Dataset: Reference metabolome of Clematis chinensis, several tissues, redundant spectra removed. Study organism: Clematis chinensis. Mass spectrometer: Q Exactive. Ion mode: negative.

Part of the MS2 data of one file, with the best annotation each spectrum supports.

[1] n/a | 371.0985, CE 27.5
[59.014, 59%] [C2H3O2-], [121.030, 23%] [C7H5O2-], [137.025, 14%] [C7H5O3-], [153.056, 15%] [C8H9O3-]
[181.014, 13%] [C8H5O5- (loss of C8H14O5)], [197.046, 48%] [C9H9O5- (loss of C7H10O5)], [237.040, 34%] [C11H9O6- (loss of C5H10O4)], [252.064, 58%] [C12H12O6-•]
[267.088, 100%] [C13H15O6- (loss of C3H4O4)], [311.077, 16%] [C14H15O8- (loss of C2H4O2)]
Assignment: Composition C16H19O10-; not identified further. (p = 0.96)

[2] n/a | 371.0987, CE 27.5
[71.014, 11%] [C3H3O2-], [85.030, 12%] [C4H5O2-], [87.009, 10%] [C3H3O3-], [93.035, 36%] [C6H5O-]
[121.030, 12%] [C7H5O2-], [153.056, 9%] [C8H9O3-], [164.085, 45%] [C10H12O2-•], [165.092, 9%] [C10H13O2-]
[173.046, 15%] [C7H9O5- (loss of C9H10O5)], [191.056, 100%] [C7H11O6- (loss of C9H8O4)]
Assignment: Composition C16H19O10-; not identified further. (p = 1.00)

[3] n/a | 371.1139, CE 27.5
[68.998, 6%] [C3HO2-], [108.022, 15%] [C6H4O2-•], [123.045, 12%] [C7H7O2-], [150.033, 7%]
[162.032, 100%] [C9H6O3-•], [163.036, 5%], [177.056, 94%] [C10H9O3- (loss of C10H10O4)], [178.027, 15%] [C9H6O4-•]
[178.059, 6%], [193.051, 26%] [C10H9O4- (loss of C10H10O3)]
Assignment: Composition C20H19O7-; not identified further. (p = 1.00)

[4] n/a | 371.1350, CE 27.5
[71.014, 80%] [C3H3O2-], [73.030, 27%] [C3H5O2-], [85.030, 36%] [C4H5O2-], [99.045, 25%]
[101.025, 38%] [C4H5O3-], [113.025, 30%] [C5H5O3-], [150.069, 20%] [C9H10O2-•], [161.046, 49%] [C6H9O5-]
[164.084, 52%] [C10H12O2-•], [165.092, 100%] [C10H13O2-]
Assignment: Level 3: related to the [M-H]- ion of Phenylacetic acid + 2O, O-Hex, O=C(O)Cc1cc(O)ccc1OC1OC(CO)C(O)C(O)C1O, with +C3H6 (+42.0470 Da). Formula C17H24O9, [M-H]-. The formula is firmer than the structure.

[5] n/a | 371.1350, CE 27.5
[59.014, 100%] [C2H3O2-], [71.014, 45%] [C3H3O2-], [85.030, 18%] [C4H5O2-], [89.024, 48%] [C3H5O3-]
[101.025, 28%] [C4H5O3-], [113.025, 18%] [C5H5O3-], [119.035, 22%] [C4H7O4-], [149.009, 8%] [C4H5O6-]
[209.066, 23%] [C7H13O7- (loss of C10H10O2)], [371.135, 75%] [C17H23O9- (precursor)]
Assignment: Ion C17H23O9-, likely [M-H]- of C17H24O9; structure open. (p = 0.96)

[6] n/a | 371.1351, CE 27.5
[59.014, 9%] [C2H3O2-], [71.014, 16%] [C3H3O2-], [85.030, 7%] [C4H5O2-], [99.045, 7%] [C5H7O2-]
[101.025, 11%] [C4H5O3-], [113.025, 8%] [C5H5O3-], [130.088, 6%], [161.046, 10%] [C6H9O5-]
[164.084, 100%] [C10H12O2-•], [165.092, 18%] [C10H13O2-]
Assignment: Ion C17H23O9-, likely [M-H]- of C17H24O9; structure open. (p = 0.97)

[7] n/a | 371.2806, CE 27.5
[91.040, 3%], [183.139, 42%] [C11H19O2- (loss of C10H20O3)], [184.142, 3%], [279.233, 5%] [C18H31O2- (loss of C3H8O3)]
[297.244, 100%] [C18H33O3- (loss of C3H6O2)], [298.247, 9%]
Assignment: Composition C21H39O5-; not identified further. Likely class: Fatty Acyls. (p = 1.00)

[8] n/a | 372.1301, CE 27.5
[59.014, 22%] [C2H3O2-], [61.988, 4%], [132.046, 100%] [C8H6NO-], [133.049, 4%]
Assignment: Ion C16H22NO9-, likely [M+CH3COO]- of C14H19NO7; structure open. Likely class: Organooxygen compounds. (p = 0.87).
Possible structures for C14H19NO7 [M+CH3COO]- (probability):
  Menisdaurin, N#CC=C1C=CC(O)CC1OC1OC(CO)C(O)C(O)C1O, p=0.48
  N#CC=C1C=CC(OC2OC(CO)C(O)C(O)C2O)CC1O (in silico), p=0.03
  none of these, p=0.49

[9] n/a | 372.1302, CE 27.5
[59.014, 48%] [C2H3O2-], [61.988, 62%], [71.014, 13%] [C3H3O2-], [89.025, 10%] [C3H5O3-]
[101.024, 9%] [C4H5O3-], [108.022, 14%] [C6H4O2-•], [132.046, 100%] [C8H6NO-], [150.032, 12%] [C8H6O3-•]
[178.027, 49%] [C9H6O4-•], [193.051, 96%] [C10H9O4- (loss of C6H13NO5)]
Assignment: Ion formula probably C16H22NO9-. (p = 0.81)

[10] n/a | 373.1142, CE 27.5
[59.014, 33%] [C2H3O2-], [71.014, 14%] [C3H3O2-], [89.025, 14%] [C3H5O3-], [101.024, 8%] [C4H5O3-]
[108.022, 17%] [C6H4O2-•], [136.017, 6%], [150.032, 11%] [C8H6O3-•], [178.027, 50%] [C9H6O4-•]
[193.051, 100%] [C10H9O4- (loss of C6H12O6)], [194.054, 8%]
Assignment: Ion C16H21O10-, likely [M-H]- of C16H22O10; structure open. Likely class: Organooxygen compounds. (p = 1.00).
Possible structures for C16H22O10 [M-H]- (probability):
  COc1cc(C(=O)C(O)COC2OC(CO)C(O)C(O)C2O)ccc1O (in silico), p=0.15
  COc1cc(C(=O)C(CO)OC2OC(CO)C(O)C(O)C2O)ccc1O (in silico), p=0.06
  none of these, p=0.79

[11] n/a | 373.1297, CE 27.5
[108.022, 58%] [C6H4O2-•], [123.045, 41%] [C7H7O2-], [146.037, 38%] [C9H6O2-•], [150.032, 32%] [C8H6O3-•]
[162.032, 27%] [C9H6O3-•], [177.056, 40%] [C10H9O3- (loss of C10H12O4)], [178.027, 61%] [C9H6O4-•], [179.071, 42%] [C10H11O3- (loss of C10H10O4)]
[193.051, 100%] [C10H9O4- (loss of C10H12O3)], [373.129, 51%] [C20H21O7- (precursor)]
Assignment: Composition C20H21O7-; not identified further. (p = 1.00)

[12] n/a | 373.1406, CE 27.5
[104.051, 9%] [C7H6N-], [108.046, 9%] [C6H6NO-], [122.061, 39%] [C7H8NO-], [132.046, 79%] [C8H6NO-]
[152.072, 93%] [C8H10NO2-], [176.035, 11%] [C9H6NO3- (loss of C10H15NO3)], [297.125, 31%] [C17H17N2O3- (loss of C2H4O3)], [341.114, 100%] [C18H17N2O5- (loss of CH4O)]
[342.117, 12%], [373.140, 14%] [C19H21N2O6- (precursor)]
Assignment: Ion C19H21N2O6-, likely [M-H]- of C19H22N2O6; structure open. (p = 0.90)
